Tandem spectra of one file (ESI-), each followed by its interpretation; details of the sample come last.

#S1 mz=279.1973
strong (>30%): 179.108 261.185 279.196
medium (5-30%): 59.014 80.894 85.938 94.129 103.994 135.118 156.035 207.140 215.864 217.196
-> Peaks explained: 261.185 C17H25O2-, 179.108 C11H15O2-, 135.118 C10H15-. Lipid FA 17:3;O (C17H28O3, [M-H]-); chains and positions are not fixed. (p = 1.00). Elutes at 169 s. CE 28.

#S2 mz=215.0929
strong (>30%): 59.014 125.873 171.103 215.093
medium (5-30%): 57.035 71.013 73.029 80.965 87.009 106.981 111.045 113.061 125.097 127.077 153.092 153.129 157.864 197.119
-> Fragments: 171.103 C9H15O3-, 59.014 C2H3O2-. Ion formula C10H15O5-; adduct and structure open. (p = 1.00). Elutes at 163 s. CE 28.

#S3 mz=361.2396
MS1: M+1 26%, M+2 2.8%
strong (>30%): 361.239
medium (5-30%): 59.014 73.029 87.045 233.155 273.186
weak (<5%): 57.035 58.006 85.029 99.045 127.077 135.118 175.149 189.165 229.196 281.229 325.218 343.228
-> Peaks explained: 343.228 C22H31O3-, 273.186 C18H25O2-, 233.155 C15H21O2-, 87.045 C4H7O2-, 73.029 C3H5O2-, 59.014 C2H3O2-. Ion formula C22H33O4-; adduct and structure open. (p = 1.00). Elutes at 169 s. CE 28.

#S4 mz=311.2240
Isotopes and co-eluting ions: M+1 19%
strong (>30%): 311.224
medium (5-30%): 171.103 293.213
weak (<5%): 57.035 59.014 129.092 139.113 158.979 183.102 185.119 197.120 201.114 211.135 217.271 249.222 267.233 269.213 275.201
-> Ion formula probably C18H31O4-. (p = 0.56). Elutes at 170 s. CE 28.

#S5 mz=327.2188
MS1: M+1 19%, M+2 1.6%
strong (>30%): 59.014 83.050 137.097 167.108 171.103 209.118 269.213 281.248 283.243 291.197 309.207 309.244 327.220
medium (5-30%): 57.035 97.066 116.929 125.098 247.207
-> Assigned ions: 291.197 C18H27O3-, 269.213 C16H29O3-, 209.118 C12H17O3-, 59.014 C2H3O2-. C18H31O5-; most likely C18H32O5 as [M-H]-. No structure assigned. (p = 0.80). Elutes at 164 s. CE 28.

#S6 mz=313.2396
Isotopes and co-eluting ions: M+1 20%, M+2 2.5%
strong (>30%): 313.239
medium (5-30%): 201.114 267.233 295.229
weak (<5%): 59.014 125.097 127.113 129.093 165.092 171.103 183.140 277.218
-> Fragment formulas: 295.229 C18H31O3-, 267.233 C17H31O2-, 201.114 C10H17O4-. Ion formula C18H33O4-; adduct and structure open. Class: Fatty Acyls. (p = 1.00). Elutes at 165 s. CE 28.

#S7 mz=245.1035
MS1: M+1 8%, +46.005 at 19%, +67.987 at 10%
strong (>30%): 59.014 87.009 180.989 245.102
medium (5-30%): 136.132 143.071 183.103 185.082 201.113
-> Assigned ions: 185.082 C9H13O4-, 143.071 C7H11O3-, 87.009 C3H3O3-, 59.014 C2H3O2-. Ion formula C11H17O6-; adduct and structure open. (p = 1.00). Elutes at 166 s. CE 28.

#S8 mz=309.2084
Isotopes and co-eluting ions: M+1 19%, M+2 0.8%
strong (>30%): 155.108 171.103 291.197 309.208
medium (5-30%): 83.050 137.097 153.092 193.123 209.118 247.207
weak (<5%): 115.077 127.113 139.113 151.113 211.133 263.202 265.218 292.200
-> Assigned ions: 291.197 C18H27O3-, 155.108 C9H15O2-. C18H29O4-; most likely C18H30O4 as [M-H]-. No structure assigned. (p = 0.97). Elutes at 170 s. CE 28.

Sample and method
Organism or sample type: Mus musculus
MS platform: Thermo Q Exactive HF hybrid Orbitrap
This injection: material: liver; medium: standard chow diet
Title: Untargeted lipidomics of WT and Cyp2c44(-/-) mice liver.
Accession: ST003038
